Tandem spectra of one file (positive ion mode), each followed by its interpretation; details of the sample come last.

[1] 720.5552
50-100% at m/z 184.0739 [C5H15NO4P+],720.5539 [C39H79NO8P+ (precursor)].
0-5% at m/z 185.0797,392.3907 [C26H50NO+].
Which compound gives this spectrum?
[M+H]+ of PC 31:0, C39H78NO8P. tR 6.3 min.

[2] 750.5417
50-100% at m/z 750.5408 [C43H77NO7P+ (precursor)].
20-50% at m/z 387.2891 [C25H39O3+].
5-20% at m/z 184.0743 [C5H15NO4P+],359.2595 [C23H35O3+],361.2713,364.2624,603.5292,609.5237.
0-5% at m/z 185.0745,279.2698 [C19H35O+],390.2792,392.2838,392.2978 [C27H38NO+],484.2833 [C25H43NO6P+],510.2943,609.5519,744.5860,748.1804.
Identity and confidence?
Ion formula C43H77NO7P+; adduct and structure open. Likely class: Glycerophospholipids. tR 7.0 min.

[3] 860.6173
50-100% at m/z 860.6139 [C50H87NO8P+ (precursor)].
20-50% at m/z 184.0721.
5-20% at m/z 649.5222,773.5134 [C45H74O8P+ loss of C5H13N],857.8721.
What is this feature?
PC 42:7, C50H86NO8P, [M+H]+; phosphatidylcholine by its class-specific fragments. Only the total of carbons and double bonds is known. tR 6.8 min.

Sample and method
Species named by the depositors: Homo sapiens/Rattus norvegicus
Study design: Plasma from obese breast cancer survivors in a clinical weight loss study (low carbohydrate or low fat diet) was profiled by LC-MS, alongside rat plasma and mammary fat pad tissue from a parallel weight loss model.
Method: QTOF positive mode
Study: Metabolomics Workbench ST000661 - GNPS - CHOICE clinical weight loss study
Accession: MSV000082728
